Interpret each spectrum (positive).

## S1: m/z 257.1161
over 50%: 213.090 [C14H13O2+ loss of C2H4O] / 257.116 [C16H17O3+ precursor]
5 to 20%: 131.049 [C9H7O+ loss of C7H10O2] / 197.132 / 214.093 / 239.106 [C16H15O2+ loss of H2O]
up to 5%: 81.070 [C6H9+ loss of C10H8O3] / 85.065 [C5H9O+ loss of C11H8O2] / 91.054 [C7H7+ loss of C9H10O3] / 95.085 [C7H11+ loss of C9H6O3] / 105.033 [C7H5O+ loss of C9H12O2] / 163.075 [C10H11O2+ loss of C6H6O] / 211.147 / 221.153
Result: Ion formula C16H17O3+; adduct and structure open. Eluted at 8.2 min.

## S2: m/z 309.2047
over 50%: 215.106 / 229.158 [C16H21O+ loss of C2H8O3] / 247.169 [C16H23O2+ loss of C2H6O2] / 273.148
20 to 50%: 93.070 [C7H9+] / 95.086 [C7H11+] / 109.101 [C8H13+] / 135.080 [C9H11O+ loss of C9H18O3] / 245.154 [C16H21O2+ loss of C2H8O2] / 255.137 / 257.153 [C17H21O2+ loss of CH8O2] / 273.185 [C18H25O2+ loss of 2 H2O] / 275.163 [C17H23O3+ loss of CH6O] / 291.195 [C18H27O3+ loss of H2O]
Result: Ion formula C18H29O4+; adduct and structure open. Eluted at 8.2 min.

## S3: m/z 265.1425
over 50%: 125.096 [C8H13O+ loss of C7H8O3] / 147.080 [C10H11O+ loss of C5H10O3]
20 to 50%: 55.019 [C3H3O+] / 95.086 [C7H11+ loss of C8H10O4] / 97.065 [C6H9O+ loss of C9H12O3] / 105.070 [C8H9+ loss of C7H12O4] / 145.065 [C10H9O+ loss of C5H12O3] / 149.060 [C9H9O2+ loss of C6H12O2] / 165.054 [C9H9O3+ loss of C6H12O] / 173.059 / 219.137 [C14H19O2+ loss of CH2O2] / 229.049 / 247.132 [C15H19O3+ loss of H2O] / 265.144 [C15H21O4+ precursor]
Result: Ion formula C15H21O4+; adduct and structure open. Eluted at 8.3 min.

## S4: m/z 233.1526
over 50%: 145.064 [C10H9O+ loss of C5H12O] / 175.075 [C11H11O2+ loss of C4H10] / 215.070 / 233.153 [C15H21O2+ precursor]
20 to 50%: 129.070 [C10H9+ loss of C5H12O2] / 131.085 [C10H11+ loss of C5H10O2] / 145.101 [C11H13+ loss of C4H8O2] / 157.064 / 174.067 / 187.147 [C14H19+ loss of CH2O2] / 189.091 [C12H13O2+ loss of C3H8] / 215.143 [C15H19O+ loss of H2O] / 216.073 / 217.106
Result: Ion formula C15H21O2+; adduct and structure open. Eluted at 8.3 min.

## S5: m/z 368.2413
over 50%: 251.179 [C19H23+ loss of CH11NO5] / 269.189 [C19H25O+ loss of CH9NO4]
20 to 50%: 247.169 [C16H23O2+ loss of C4H11NO3] / 287.200 [C19H27O2+ loss of CH7NO3] / 293.174 [C17H25O4+ loss of C3H9NO] / 315.194 / 333.203
5 to 20%: 107.086 [C8H11+] / 157.101 [C12H13+] / 195.116 [C15H15+ loss of C5H19NO5] / 211.148 / 229.159 / 270.192 / 297.185 [C20H25O2+ loss of H9NO3]
Result: C20H34NO5+; most likely C20H30O5 as [M+NH4]+. No structure assigned. Eluted at 8.3 min.

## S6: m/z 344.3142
over 50%: 60.045 [C2H6NO+] / 88.076 [C4H10NO+] / 282.278 [C18H36NO+ loss of C2H6O2] / 300.289 [C18H38NO2+ loss of C2H4O]
5 to 20%: 81.070 [C6H9+] / 95.086 [C7H11+] / 107.086 [C8H11+] / 109.101 [C8H13+] / 252.268 [C17H34N+ loss of C3H8O3] / 270.279 [C17H36NO+ loss of C3H6O2] / 273.184 / 283.282 / 291.194 / 344.314 [C20H42NO3+ precursor]
Result: Ion formula C20H42NO3+; adduct and structure open. Eluted at 8.3 min.
Possible structures for C20H41NO3 [M+H]+ (probability): 4-(hydroxymethyl)-2-methyl-6-tetradecyl-1,3-oxazinan-5-ol, CCCCCCCCCCCCCCC1OC(C)NC(CO)C1O 39%; something else 61%

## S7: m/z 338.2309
over 50%: 85.065 [C5H9O+] / 131.085 [C10H11+] / 223.148 [C17H19+ loss of C2H13NO4] / 225.163 [C17H21+ loss of C2H11NO4] / 249.163 [C19H21+ loss of H11NO4] / 267.173 [C19H23O+ loss of H9NO3] / 285.183 [C19H25O2+ loss of 2 H2O + NH3]
20 to 50%: 95.086 [C7H11+] / 145.101 [C11H13+ loss of C8H19NO4] / 173.096 [C12H13O+ loss of C7H19NO3] / 183.116 [C14H15+ loss of C5H17NO4] / 197.132 / 209.132 [C16H17+ loss of C3H15NO4] / 239.179 [C18H23+ loss of CH9NO4]
Result: Ion formula C19H32NO4+; adduct and structure open. Eluted at 8.3 min.

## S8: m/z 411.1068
over 50%: 369.095 [C20H17O7+ loss of C2H2O] / 411.107 [C22H19O8+ precursor]
5 to 20%: 84.044 / 205.024 / 337.070 [C19H13O6+ loss of C3H6O2] / 355.076 / 370.099
up to 5%: 95.086 [C7H11+] / 107.086 [C8H11+] / 109.101 / 125.096 / 155.010 / 219.040 / 379.081 [C21H15O7+ loss of CH4O]
Result: C22H19O8+; most likely C22H18O8 as [M+H]+. No structure assigned. Eluted at 8.3 min.
Possible structures for C22H18O8 [M+H]+ (probability): Orlandin, COc1cc(=O)oc2c(-c3c(O)cc(C)c4c(OC)cc(=O)oc34)c(O)cc(C)c12 17%; COc1cc(C)c2c(O)cc(=O)oc2c1-c1c(OC)cc(C)c2c(O)cc(=O)oc12 9%; COc1cc(C)c2c(OC)cc(=O)oc2c1-c1c(O)cc(C)c2c(O)cc(=O)oc12 (in silico) 4%; something else 70%

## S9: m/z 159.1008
over 50%: 71.050 [C4H7O+ loss of C4H8O2]
5 to 20%: 95.086 [C7H11+ loss of CH2O2 + H2O] / 102.092 / 113.964 / 117.960 / 131.086 / 141.090 [C8H13O2+ loss of H2O]
up to 5%: 81.070 [C6H9+ loss of C2H6O3] / 117.070 / 141.127 / 159.102 [C8H15O3+ precursor]
Result: C8H15O3+; most likely C8H14O3 as [M+H]+. No structure assigned. Eluted at 8.3 min.

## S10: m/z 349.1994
over 50%: 155.106 [C9H15O2+ loss of C11H14O3] / 251.179 [C19H23+ loss of CH6O5] / 257.189 [C18H25O+ loss of C2H4O4] / 269.189 [C19H25O+ loss of CH4O4] / 285.184 [C19H25O2+ loss of CH2O2 + H2O] / 315.194
20 to 50%: 81.070 [C6H9+] / 95.086 [C7H11+] / 107.085 [C8H11+] / 109.101 [C8H13+] / 215.143 [C15H19O+ loss of C5H10O4] / 267.173 [C19H23O+ loss of CH6O4] / 297.184 / 331.188
Result: Ion formula C20H29O5+; adduct and structure open. Eluted at 8.3 min.

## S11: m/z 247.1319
over 50%: 125.023 [C6H5O3+ loss of C9H14]
20 to 50%: 95.086 [C7H11+ loss of C8H8O3] / 105.070 [C8H9+ loss of C7H10O3] / 131.085 [C10H11+ loss of C5H8O3] / 145.101 [C11H13+ loss of C4H6O3] / 201.127 [C14H17O+ loss of CH2O2] / 201.164 / 247.131 [C15H19O3+ precursor]
5 to 20%: 81.070 [C6H9+ loss of C9H10O3] / 91.055 [C7H7+ loss of C8H12O3] / 107.085 [C8H11+ loss of C7H8O3] / 173.096 [C12H13O+ loss of C3H6O2] / 219.138 [C14H19O2+ loss of CO] / 229.158
Result: Ion formula C15H19O3+; adduct and structure open. Eluted at 8.3 min.

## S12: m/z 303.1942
over 50%: 171.080 [C12H11O+ loss of C7H16O2] / 227.142 [C16H19O+ loss of C3H8O2] / 303.194 [C19H27O3+ precursor]
20 to 50%: 69.070 [C5H9+] / 95.086 [C7H11+] / 111.117 [C8H15+ loss of C11H12O3] / 131.085 [C10H11+ loss of C9H16O3] / 133.101 [C10H13+ loss of C9H14O3] / 145.101 [C11H13+ loss of C8H14O3] / 149.096 [C10H13O+ loss of C9H14O2] / 173.095 [C12H13O+ loss of C7H14O2] / 267.174 [C19H23O+ loss of 2 H2O] / 285.184 [C19H25O2+ loss of H2O]
5 to 20%: 197.132 [C15H17+ loss of C4H10O3]
Result: Ion formula C19H27O3+; adduct and structure open. Eluted at 8.3 min.

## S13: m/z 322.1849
over 50%: 69.034 [C4H5O+]
20 to 50%: 73.065 [C4H9O+] / 87.044 [C4H7O2+] / 115.075 [C6H11O2+] / 133.086 [C6H13O3+ loss of C8H15NO4]
up to 5%: 70.037 / 155.070 [C8H11O3+ loss of C6H17NO4] / 187.148 / 241.158 / 259.133
Result: C14H28NO7+; most likely C14H24O7 as [M+NH4]+. No structure assigned. Eluted at 8.4 min.
Possible structures for C14H24O7 [M+NH4]+ (probability): CCOC(=O)CC(C)OC(=O)CC(C)OC(=O)CC(C)O 39%; something else 61%

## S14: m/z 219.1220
over 50%: 73.065 [C4H9O+ loss of C6H10O4] / 87.044 [C4H7O2+ loss of C6H12O3] / 147.080 [C10H11O+ loss of H8O4]
20 to 50%: 69.034 [C4H5O+ loss of C6H14O4] / 95.086 [C7H11+ loss of C3H8O5] / 105.070 [C8H9+ loss of C2H10O5] / 115.075 [C6H11O2+ loss of C4H8O3] / 131.085 / 133.086 [C6H13O3+ loss of C4H6O2] / 145.101 / 159.116 / 173.132 / 201.127 / 201.163
Result: C10H19O5+; most likely C10H18O5 as [M+H]+. No structure assigned. Eluted at 8.4 min.
Possible structures for C10H18O5 [M+H]+ (probability): 3-(3-hydroxyhexanoyloxy)butanoic acid, CCCC(O)CC(=O)OC(C)CC(=O)O 15%; 3-(3-hydroxybutanoyloxy)hexanoic acid, CCCC(CC(=O)O)OC(=O)CC(C)O 3%; something else 82%

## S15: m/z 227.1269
over 50%: 135.116 [C10H15+ loss of C2H4O4] / 163.111 [C11H15O+ loss of CH2O2 + H2O] / 227.126 [C12H19O4+ precursor]
20 to 50%: 93.070 [C7H9+ loss of C5H10O4] / 95.086 [C7H11+ loss of C5H8O4] / 107.086 [C8H11+ loss of C4H8O4] / 145.101 [C11H13+ loss of CH6O4] / 181.121 [C11H17O2+ loss of CH2O2] / 209.116 [C12H17O3+ loss of H2O]
5 to 20%: 79.055 [C6H7+ loss of C6H12O4] / 81.070 [C6H9+ loss of C6H10O4] / 109.101 [C8H13+ loss of C4H6O4] / 119.085 [C9H11+ loss of C3H8O4] / 121.101 [C9H13+ loss of C3H6O4]
Result: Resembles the [M+H]+ spectrum of Dodecanedioic acid (O=C(O)CCCCCCCCCCC(=O)O, m/z 231.1591); the precursor differs by -H4. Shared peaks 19, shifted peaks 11. So [M+H]+ of C12H18O4. Treat the relationship as a lead only. Eluted at 8.4 min.

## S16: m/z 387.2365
over 50%: 97.101 [C7H13+] / 107.086 [C8H11+] / 125.096 [C8H13O+] / 171.101 [C9H15O3+] / 287.199 [C19H27O2+ loss of CH8O5]
20 to 50%: 79.055 [C6H7+] / 81.070 [C6H9+] / 95.086 [C7H11+] / 121.101 [C9H13+] / 149.096 [C10H13O+] / 167.106 [C10H15O2+] / 251.178 [C19H23+ loss of CH12O7] / 269.189 [C19H25O+ loss of CH10O6] / 333.203
Result: Ion formula C20H35O7+; adduct and structure open. Eluted at 8.4 min.

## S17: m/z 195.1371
over 50%: 89.060 / 107.086 [C8H11+ loss of C4H8O2] / 177.091
20 to 50%: 67.055 [C5H7+ loss of C7H12O2] / 79.055 [C6H7+ loss of C6H12O2] / 81.070 [C6H9+ loss of C6H10O2] / 93.070 [C7H9+ loss of C5H10O2] / 105.070 [C8H9+ loss of C4H10O2] / 121.101 [C9H13+ loss of C3H6O2] / 133.086 / 135.117 [C10H15+ loss of C2H4O2] / 149.023 / 149.096 [C10H13O+ loss of C2H6O] / 149.132 [C11H17+ loss of CH2O2]
Result: Ion formula C12H19O2+; adduct and structure open. Eluted at 8.4 min.

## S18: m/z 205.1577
over 50%: 83.049 [C5H7O+ loss of C9H14] / 107.086 [C8H11+ loss of C6H10O] / 149.023
20 to 50%: 105.070 [C8H9+ loss of C6H12O] / 178.049 / 205.158 [C14H21O+ precursor]
5 to 20%: 57.071 [C4H9+ loss of C10H12O] / 79.055 [C6H7+ loss of C8H14O] / 87.044 / 91.054 [C7H7+ loss of C7H14O] / 131.085 [C10H11+ loss of C4H10O] / 145.101 [C11H13+ loss of C3H8O] / 159.116 [C12H15+ loss of C2H6O] / 187.147 [C14H19+ loss of H2O]
Result: Ion formula C14H21O+; adduct and structure open. Eluted at 8.4 min.

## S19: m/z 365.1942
over 50%: 255.173 [C18H23O+ loss of C2H6O5] / 283.168 [C19H23O2+ loss of CH6O4] / 285.185 [C19H25O2+ loss of CH4O4] / 301.178 [C19H25O3+ loss of CH2O2 + H2O] / 347.184 [C20H27O5+ loss of H2O]
20 to 50%: 107.086 [C8H11+] / 237.163 [C18H21+ loss of C2H8O6] / 257.189 [C18H25O+ loss of C2H4O5] / 267.173 [C19H23O+ loss of CH6O5] / 273.184 [C18H25O2+ loss of C2H4O4] / 303.195 [C19H27O3+ loss of CH2O3] / 313.179 / 319.189 [C19H27O4+ loss of CH2O2] / 329.174 [C20H25O4+ loss of 2 H2O]
Result: C20H29O6+; most likely C20H28O6 as [M+H]+. No structure assigned. Eluted at 8.5 min.

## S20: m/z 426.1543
over 50%: 199.086 [C12H11N2O+]
20 to 50%: 171.091 [C11H11N2+] / 228.076 [C12H10N3O2+ loss of C12H10N2O]
5 to 20%: 200.090
up to 5%: 172.095 / 229.080 / 240.077
Result: Ion formula C24H20N5O3+; adduct and structure open. Likely class: Diazanaphthalenes. Eluted at 8.5 min.
Possible structures (probability): BRD-K35234321-001-01-9, CC1C(=O)N2c3ccccc3C3(O)CC4C(=O)NC(C)(c5nc6ccccc6c(=O)n54)N1C23 as [M+H-H2O]+ 36%; Fumiquinazoline, CC1NC2N(C1=O)c1ccccc1C21CC2C(=O)NC(C)(O1)c1nc3ccccc3c(=O)n12 as [M+H-H2O]+ 13%; O=C1NC2c3nc4ccccc4c(=O)n3C1CC21c2ccccc2N2C(=O)C3(CC3)NC21 as [M+H]+ (in silico) 4%; something else 47%

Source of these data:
Listed for the study as a whole: Bacteria, Fungi
Mass spectrometer: Q Exactive Plus
Study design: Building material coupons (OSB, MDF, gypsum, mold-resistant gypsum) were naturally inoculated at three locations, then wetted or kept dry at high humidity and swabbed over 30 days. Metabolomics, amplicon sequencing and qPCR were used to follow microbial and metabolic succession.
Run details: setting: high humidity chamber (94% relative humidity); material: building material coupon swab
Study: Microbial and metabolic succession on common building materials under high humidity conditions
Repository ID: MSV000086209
